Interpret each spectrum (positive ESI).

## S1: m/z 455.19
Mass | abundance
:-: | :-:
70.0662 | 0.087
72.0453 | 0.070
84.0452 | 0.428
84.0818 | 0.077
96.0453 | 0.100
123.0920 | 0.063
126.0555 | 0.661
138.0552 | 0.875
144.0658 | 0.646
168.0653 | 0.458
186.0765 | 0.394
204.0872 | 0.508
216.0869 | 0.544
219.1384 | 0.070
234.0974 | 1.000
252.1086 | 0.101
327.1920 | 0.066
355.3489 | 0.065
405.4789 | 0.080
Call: Level 2: (NAG)(MUR)-None | C17H30N2O12 | [M+H]+ | CC(=O)NC1C(OC2C(CO)OC(O)C(N)C2OC(C)C(=O)O)OC(CO)C(O)C1O. Eluted at 3.3 min.
Assigned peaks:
m/z 84.0452 C4H6NO+
m/z 96.0453 C5H6NO+
m/z 126.0555 C6H8NO2+
m/z 138.0552 C7H8NO2+
m/z 144.0658 C6H10NO3+
m/z 168.0653 C8H10NO3+
m/z 186.0765 C8H12NO4+
m/z 204.0872 C8H14NO5+ HexNAc oxonium
m/z 216.0869 C9H14NO5+
m/z 234.0974 C9H16NO6+ (piece *C1C(CO)OC(O)C(N)C1OC(C)C(=O)O)
m/z 252.1086 C9H18NO7+ (piece *OC1C(CO)OC(O)C(N)C1OC(C)C(=O)O)

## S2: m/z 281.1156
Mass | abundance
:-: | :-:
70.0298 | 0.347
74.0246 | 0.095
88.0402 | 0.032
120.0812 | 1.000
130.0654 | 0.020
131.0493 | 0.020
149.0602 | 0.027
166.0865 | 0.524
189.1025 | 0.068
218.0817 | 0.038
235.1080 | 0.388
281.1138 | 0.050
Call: [M+H]+ of C13H16N2O5. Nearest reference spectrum Asp-Phe, NC(CC(=O)O)C(O)=NC(Cc1ccccc1)C(=O)O; the fit is partial, so an isomer is as likely. Eluted at 6.3 min.
Assigned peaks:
m/z 70.0298 C3H4NO+
m/z 88.0402 C3H6NO2+
m/z 120.0812 C8H10N+
m/z 130.0654 C9H8N+
m/z 131.0493 C9H7O+
m/z 149.0602 C9H9O2+
m/z 166.0865 C9H12NO2+
m/z 235.1080 C12H15N2O3+ loss of CH2O2
m/z 281.1138 precursor

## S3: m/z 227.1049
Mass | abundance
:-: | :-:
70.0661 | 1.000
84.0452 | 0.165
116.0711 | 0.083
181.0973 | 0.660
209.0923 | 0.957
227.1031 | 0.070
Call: [M+H]+, C10H14N2O4, O=C1CCC(C(=O)N2CCCC2C(=O)O)N1, PyroGlu-Pro [level 2]. Eluted at 4.0 min.
Assigned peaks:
m/z 70.0661 C4H8N+ pyrrolinium (proline/pyrrolidine immonium)
m/z 84.0452 C4H6NO+ (piece *C1CCC(=O)N1)
m/z 116.0711 C5H10NO2+
m/z 181.0973 C9H13N2O2+ loss of CH2O2
m/z 209.0923 C10H13N2O3+ loss of H2O
m/z 227.1031 precursor

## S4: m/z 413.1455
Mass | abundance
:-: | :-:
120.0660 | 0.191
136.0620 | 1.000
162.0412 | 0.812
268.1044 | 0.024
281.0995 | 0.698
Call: Putatively N6-Threonylcarbamoyladenosine (C15H20N6O8, [M+H]+): CC(O)C(NC(=O)Nc1ncnc2c1ncn2C1OC(CO)C(O)C1O)C(=O)O. Eluted at 12.7 min.
Assigned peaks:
m/z 120.0660 C4H10NO3+ (piece *NC(C(=O)O)C(C)O)
m/z 281.0995 C10H13N6O4+ (piece *n1cnc2c(NC(=O)NC(C(=O)O)C(C)O)ncnc21)

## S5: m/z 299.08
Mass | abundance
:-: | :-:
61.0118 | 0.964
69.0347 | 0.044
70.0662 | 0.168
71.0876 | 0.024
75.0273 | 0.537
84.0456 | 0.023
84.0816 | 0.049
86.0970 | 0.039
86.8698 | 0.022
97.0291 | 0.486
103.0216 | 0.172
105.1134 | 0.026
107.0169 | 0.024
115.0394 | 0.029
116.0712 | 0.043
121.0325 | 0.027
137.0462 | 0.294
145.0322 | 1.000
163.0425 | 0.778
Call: C11H14N4O4S, seen as [M+H]+. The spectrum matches 5'-Methylthioinosine, CSCC1OC(n2cnc3c(=O)nc[nH]c32)C(O)C1O (MSI level 2). Eluted at 9.3 min.
Assigned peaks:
m/z 61.0118 C2H5S+
m/z 69.0347 C4H5O+
m/z 75.0273 C3H7S+
m/z 97.0291 C5H5O2+
m/z 103.0216 C4H7OS+
m/z 107.0169 C3H7O2S+
m/z 115.0394 C5H7O3+
m/z 137.0462 C5H5N4O+ (piece *n1cnc2c(=O)nc[nH]c21)
m/z 145.0322 C6H9O2S+
m/z 163.0425 C6H11O3S+ (piece *C1OC(CSC)C(O)C1O)

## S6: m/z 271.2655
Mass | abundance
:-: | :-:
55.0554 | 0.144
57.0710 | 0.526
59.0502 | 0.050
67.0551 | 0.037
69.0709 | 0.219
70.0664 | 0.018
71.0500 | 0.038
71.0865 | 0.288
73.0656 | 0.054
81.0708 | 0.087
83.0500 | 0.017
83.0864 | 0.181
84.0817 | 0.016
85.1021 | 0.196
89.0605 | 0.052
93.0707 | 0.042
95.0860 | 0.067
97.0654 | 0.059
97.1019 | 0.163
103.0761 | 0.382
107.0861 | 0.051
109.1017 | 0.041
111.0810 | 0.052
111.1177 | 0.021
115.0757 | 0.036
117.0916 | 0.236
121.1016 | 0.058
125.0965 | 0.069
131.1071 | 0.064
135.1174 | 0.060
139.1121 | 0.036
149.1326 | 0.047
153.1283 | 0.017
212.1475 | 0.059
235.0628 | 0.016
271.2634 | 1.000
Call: C17H35O2+ fits the precursor and fragments; [M+H]+ of C17H34O2. Structure not assigned. Eluted at 4.6 min.
Assigned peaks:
m/z 55.0554 C4H7+
m/z 57.0710 C4H9+
m/z 59.0502 C3H7O+
m/z 67.0551 C5H7+
m/z 69.0709 C5H9+
m/z 71.0500 C4H7O+
m/z 71.0865 C5H11+
m/z 73.0656 C4H9O+
m/z 81.0708 C6H9+
m/z 83.0864 C6H11+
m/z 85.1021 C6H13+
m/z 93.0707 C7H9+
m/z 95.0860 C7H11+
m/z 97.0654 C6H9O+
m/z 97.1019 C7H13+
m/z 103.0761 C5H11O2+
m/z 107.0861 C8H11+
m/z 109.1017 C8H13+
m/z 111.0810 C7H11O+
m/z 111.1177 C8H15+
m/z 115.0757 C6H11O2+
m/z 117.0916 C6H13O2+
m/z 121.1016 C9H13+
m/z 125.0965 C8H13O+
m/z 131.1071 C7H15O2+
m/z 135.1174 C10H15+
m/z 139.1121 C9H15O+
m/z 149.1326 C11H17+
m/z 271.2634 precursor

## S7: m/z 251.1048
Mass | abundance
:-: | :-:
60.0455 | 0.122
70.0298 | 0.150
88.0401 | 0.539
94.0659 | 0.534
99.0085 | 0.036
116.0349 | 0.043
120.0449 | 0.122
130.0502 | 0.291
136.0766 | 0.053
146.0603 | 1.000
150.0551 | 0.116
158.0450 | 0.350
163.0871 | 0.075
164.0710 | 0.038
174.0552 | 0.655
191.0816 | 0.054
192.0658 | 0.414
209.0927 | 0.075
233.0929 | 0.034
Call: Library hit: CC(=O)NC(CC(=O)c1ccccc1N)C(=O)O; C12H14N2O4; [M+H]+. Eluted at 14.0 min.
Assigned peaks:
m/z 60.0455 C2H6NO+
m/z 70.0298 C3H4NO+
m/z 88.0401 C3H6NO2+
m/z 94.0659 C6H8N+ (piece *c1ccccc1N)
m/z 99.0085 C4H3O3+
m/z 116.0349 C4H6NO3+ (piece *C(NC(C)=O)C(=O)O)
m/z 120.0449 C7H6NO+ (piece *C(=O)c1ccccc1N)
m/z 130.0502 C5H8NO3+ (piece *CC(NC(C)=O)C(=O)O)
m/z 136.0766 C8H10NO+ (piece *CC(=O)c1ccccc1N)
m/z 146.0603 C9H8NO+
m/z 150.0551 C8H8NO2+
m/z 158.0450 C6H8NO4+ (piece *C(=O)CC(NC(C)=O)C(=O)O)
m/z 163.0871 C9H11N2O+ loss of C3H4O3
m/z 164.0710 C9H10NO2+ loss of C3H5NO2
m/z 174.0552 C10H8NO2+ loss of C2H7NO2
m/z 191.0816 C10H11N2O2+ loss of C2H4O2
m/z 192.0658 C10H10NO3+ (piece *C(CC(=O)c1ccccc1N)C(=O)O)
m/z 209.0927 C10H13N2O3+ loss of C2H2O
m/z 233.0929 C12H13N2O3+ loss of H2O

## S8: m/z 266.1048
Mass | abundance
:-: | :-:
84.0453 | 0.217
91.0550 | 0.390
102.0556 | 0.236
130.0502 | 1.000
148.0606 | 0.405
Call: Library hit: N-Phenylacetylglutamic acid; C13H15NO5; [M+H]+; O=C(O)CCC(NC(=O)Cc1ccccc1)C(=O)O. Eluted at 13.9 min.
Assigned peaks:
m/z 84.0453 C4H6NO+
m/z 91.0550 C7H7+ benzyl/tropylium
m/z 102.0556 C4H8NO2+
m/z 130.0502 C5H8NO3+
m/z 148.0606 C5H10NO4+ (piece *NC(CCC(=O)O)C(=O)O)

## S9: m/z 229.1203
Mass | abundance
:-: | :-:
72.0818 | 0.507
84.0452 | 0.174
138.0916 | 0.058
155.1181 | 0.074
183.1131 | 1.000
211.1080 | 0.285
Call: Tentative: Pyroglutamylvaline (C10H16N2O4, [M+H]+), O=C1CCC(C(=O)NC(C(=O)O)C(C)C)N1, or a close isomer. Eluted at 6.7 min.
Assigned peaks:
m/z 72.0818 C4H10N+
m/z 84.0452 C4H6NO+
m/z 138.0916 C8H12NO+ loss of C2H5NO3
m/z 155.1181 C8H15N2O+ loss of C2H2O3
m/z 183.1131 C9H15N2O2+ loss of CH2O2
m/z 211.1080 C10H15N2O3+ loss of H2O

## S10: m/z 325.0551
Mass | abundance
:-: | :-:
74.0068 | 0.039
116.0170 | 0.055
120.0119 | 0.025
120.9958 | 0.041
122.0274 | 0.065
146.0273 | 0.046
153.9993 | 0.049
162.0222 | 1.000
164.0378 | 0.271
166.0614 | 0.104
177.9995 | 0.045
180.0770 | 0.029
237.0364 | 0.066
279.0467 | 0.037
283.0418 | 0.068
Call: [M+H]+, C10H16N2O6S2, CC(=O)NC(CSSCC(NC(C)=O)C(=O)O)C(=O)O, N,N'-Diacetyl-L-cystine [level 2]. Eluted at 5.7 min.
Assigned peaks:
m/z 74.0068 C2H4NS+
m/z 116.0170 C4H6NOS+
m/z 120.0119 C3H6NO2S+
m/z 120.9958 C3H5O3S+
m/z 122.0274 C3H8NO2S+
m/z 146.0273 C5H8NO2S+
m/z 153.9993 C3H8NO2S2+
m/z 162.0222 C5H8NO3S+ (piece *SCC(NC(C)=O)C(=O)O)
m/z 164.0378 C5H10NO3S+ (piece *SCC(NC(C)=O)C(=O)O)
m/z 177.9995 C5H8NO2S2+
m/z 237.0364 C7H13N2O3S2+ loss of C3H4O3
m/z 279.0467 C9H15N2O4S2+ loss of CH2O2
m/z 283.0418 C8H15N2O5S2+ loss of C2H2O

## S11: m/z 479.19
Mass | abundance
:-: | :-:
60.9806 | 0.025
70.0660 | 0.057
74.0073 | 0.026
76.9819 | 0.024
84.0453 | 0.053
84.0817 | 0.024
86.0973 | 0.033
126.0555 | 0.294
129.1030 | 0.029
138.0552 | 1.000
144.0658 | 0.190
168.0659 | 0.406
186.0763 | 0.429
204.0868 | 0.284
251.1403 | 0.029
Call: C19H30N2O12, seen as [M+H]+. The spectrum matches (NAG)(anNAM)-None, CC(=O)NC1C(OC2C3COC(O3)C(NC(C)=O)C2OC(C)C(=O)O)OC(CO)C(O)C1O (MSI level 2). Eluted at 9.7 min.
Assigned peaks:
m/z 84.0453 C4H6NO+
m/z 126.0555 C6H8NO2+
m/z 138.0552 C7H8NO2+
m/z 144.0658 C6H10NO3+
m/z 168.0659 C8H10NO3+
m/z 186.0763 C8H12NO4+
m/z 204.0868 C8H14NO5+ HexNAc oxonium

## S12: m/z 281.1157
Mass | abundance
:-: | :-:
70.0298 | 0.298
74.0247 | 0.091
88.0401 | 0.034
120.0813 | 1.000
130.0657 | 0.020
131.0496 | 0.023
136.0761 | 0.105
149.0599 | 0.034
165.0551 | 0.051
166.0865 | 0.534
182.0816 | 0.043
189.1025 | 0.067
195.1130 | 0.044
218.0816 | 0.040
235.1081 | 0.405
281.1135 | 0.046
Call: Formula C13H16N2O5, ion [M+H]+. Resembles Asp-Phe (OC(=O)CC(N)C(O)=NC(Cc1ccccc1)C(=O)O) but not peak for peak; possibly an isomer. Eluted at 7.3 min.
Assigned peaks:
m/z 70.0298 C3H4NO+
m/z 88.0401 C3H6NO2+
m/z 120.0813 C8H10N+
m/z 130.0657 C9H8N+
m/z 131.0496 C9H7O+
m/z 149.0599 C9H9O2+
m/z 166.0865 C9H12NO2+
m/z 235.1081 C12H15N2O3+ loss of CH2O2
m/z 281.1135 precursor

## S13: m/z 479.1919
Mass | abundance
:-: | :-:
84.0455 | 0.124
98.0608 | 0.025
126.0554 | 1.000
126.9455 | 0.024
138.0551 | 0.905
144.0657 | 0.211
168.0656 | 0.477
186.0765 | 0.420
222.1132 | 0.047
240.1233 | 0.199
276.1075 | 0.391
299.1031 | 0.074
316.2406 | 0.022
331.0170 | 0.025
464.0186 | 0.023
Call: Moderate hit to (NAG)(anNAM)-None, CC(=O)NC1C(OC2C3COC(O3)C(NC(C)=O)C2OC(C)C(=O)O)OC(CO)C(O)C1O; C19H30N2O12 as [M+H]+. The formula is firmer than the structure. Eluted at 4.9 min.
Assigned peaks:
m/z 98.0608 C5H8NO+
m/z 126.0554 C6H8NO2+
m/z 138.0551 C7H8NO2+
m/z 144.0657 C6H10NO3+
m/z 168.0656 C8H10NO3+
m/z 186.0765 C8H12NO4+
m/z 276.1075 C11H18NO7+

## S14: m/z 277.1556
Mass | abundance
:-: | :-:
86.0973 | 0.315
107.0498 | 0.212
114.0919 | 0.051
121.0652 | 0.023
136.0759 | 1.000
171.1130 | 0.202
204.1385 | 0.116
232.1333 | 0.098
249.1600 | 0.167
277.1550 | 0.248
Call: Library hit: Cyclo(Tyr-Leu); C15H20N2O3; [M+H]+; CC(C)CC1NC(=O)C(Cc2ccc(O)cc2)NC1=O. Stereochemistry is not determined. Eluted at 14.6 min.
Assigned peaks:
m/z 86.0973 C5H12N+
m/z 107.0498 C7H7O+
m/z 136.0759 C8H10NO+
m/z 171.1130 C8H15N2O2+
m/z 232.1333 C14H18NO2+ loss of CH3NO
m/z 249.1600 C14H21N2O2+ loss of CO
m/z 277.1550 precursor

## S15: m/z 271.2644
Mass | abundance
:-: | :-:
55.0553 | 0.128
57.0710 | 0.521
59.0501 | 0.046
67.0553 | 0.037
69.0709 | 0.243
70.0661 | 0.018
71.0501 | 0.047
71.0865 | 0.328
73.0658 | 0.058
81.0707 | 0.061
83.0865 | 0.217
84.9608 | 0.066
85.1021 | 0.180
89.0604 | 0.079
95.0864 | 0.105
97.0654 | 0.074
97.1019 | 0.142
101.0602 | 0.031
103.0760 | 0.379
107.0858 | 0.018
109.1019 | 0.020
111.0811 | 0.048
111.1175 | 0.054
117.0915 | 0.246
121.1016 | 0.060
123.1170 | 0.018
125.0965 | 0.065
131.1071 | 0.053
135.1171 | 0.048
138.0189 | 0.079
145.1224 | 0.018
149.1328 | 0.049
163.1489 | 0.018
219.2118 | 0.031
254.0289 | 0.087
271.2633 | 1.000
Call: Ion C17H35O2+; neutral C17H34O2, RDBE 1; structure open. Eluted at 2.9 min.
Assigned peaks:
m/z 55.0553 C4H7+
m/z 57.0710 C4H9+
m/z 59.0501 C3H7O+
m/z 67.0553 C5H7+
m/z 69.0709 C5H9+
m/z 71.0501 C4H7O+
m/z 71.0865 C5H11+
m/z 73.0658 C4H9O+
m/z 81.0707 C6H9+
m/z 83.0865 C6H11+
m/z 85.1021 C6H13+
m/z 95.0864 C7H11+
m/z 97.0654 C6H9O+
m/z 97.1019 C7H13+
m/z 101.0602 C5H9O2+
m/z 103.0760 C5H11O2+
m/z 111.0811 C7H11O+
m/z 111.1175 C8H15+
m/z 117.0915 C6H13O2+
m/z 121.1016 C9H13+
m/z 125.0965 C8H13O+
m/z 131.1071 C7H15O2+
m/z 135.1171 C10H15+
m/z 149.1328 C11H17+
m/z 219.2118 C16H27+ loss of CH8O2
m/z 271.2633 precursor

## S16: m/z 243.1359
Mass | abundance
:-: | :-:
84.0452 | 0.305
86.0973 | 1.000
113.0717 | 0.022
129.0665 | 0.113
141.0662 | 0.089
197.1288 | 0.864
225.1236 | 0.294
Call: Tentative: PyroglutamylIsoleucine (C11H18N2O4, [M+H]+), CCC(C)C(NC(=O)C1CCC(=O)N1)C(=O)O, or a close isomer. Eluted at 11.6 min.
Assigned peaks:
m/z 86.0973 C5H12N+
m/z 113.0717 C5H9N2O+
m/z 129.0665 C5H9N2O2+
m/z 141.0662 C6H9N2O2+
m/z 197.1288 C10H17N2O2+ loss of CH2O2
m/z 225.1236 C11H17N2O3+ loss of H2O

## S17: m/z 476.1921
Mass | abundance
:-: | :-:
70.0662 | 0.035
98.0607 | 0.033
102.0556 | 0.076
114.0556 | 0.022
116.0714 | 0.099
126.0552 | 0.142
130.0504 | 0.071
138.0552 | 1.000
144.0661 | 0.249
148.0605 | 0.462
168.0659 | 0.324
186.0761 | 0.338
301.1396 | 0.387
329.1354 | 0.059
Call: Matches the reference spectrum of (anNAM)-Ae. Formula C19H29N3O11, ion [M+H]+, structure N(C(=O)C(C)NC(=O)C(C)OC1C(O)C2COC(O2)C1NC(C)=O)C(CCC(=O)O)C(=O)O. Eluted at 10.0 min.
Assigned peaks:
m/z 98.0607 C5H8NO+
m/z 102.0556 C4H8NO2+
m/z 116.0714 C5H10NO2+
m/z 126.0552 C6H8NO2+
m/z 130.0504 C5H8NO3+
m/z 138.0552 C7H8NO2+
m/z 144.0661 C6H10NO3+
m/z 148.0605 C5H10NO4+ (piece *NC(CCC(=O)O)C(=O)O)
m/z 168.0659 C8H10NO3+
m/z 186.0761 C8H12NO4+ (piece *C1C(O)C2COC(O2)C1NC(C)=O)
m/z 301.1396 C13H21N2O6+ (piece *C(C)NC(=O)C(C)OC1C(O)C2COC(O2)C1NC(C)=O)
m/z 329.1354 C14H21N2O7+ (piece *C(=O)C(C)NC(=O)C(C)OC1C(O)C2COC(O2)C1NC(C)=O)

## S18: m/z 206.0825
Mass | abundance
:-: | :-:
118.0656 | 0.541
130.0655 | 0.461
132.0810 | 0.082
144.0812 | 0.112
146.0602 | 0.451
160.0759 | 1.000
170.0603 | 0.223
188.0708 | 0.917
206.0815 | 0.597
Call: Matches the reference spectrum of Indolelactic acid. Formula C11H11NO3, ion [M+H]+, structure O=C(O)C(O)Cc1c[nH]c2ccccc12. Eluted at 16.6 min.
Assigned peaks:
m/z 118.0656 C8H8N+ (piece *c1c[nH]c2ccccc12)
m/z 130.0655 C9H8N+ indolylmethyl (quinolinium)
m/z 132.0810 C9H10N+ (piece *Cc1c[nH]c2ccccc12)
m/z 144.0812 C10H10N+ loss of CH2O3
m/z 146.0602 C9H8NO+ loss of C2H4O2
m/z 160.0759 C10H10NO+ loss of CH2O2
m/z 170.0603 C11H8NO+ loss of 2 H2O
m/z 188.0708 C11H10NO2+ loss of H2O
m/z 206.0815 precursor

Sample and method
Organism or sample type: Streptomyces coelicolor
Acquired on: Diones UltiMate 3000
Preparation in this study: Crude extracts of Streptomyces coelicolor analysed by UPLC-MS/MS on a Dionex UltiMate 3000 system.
Data set: Streptomyces data August 2019
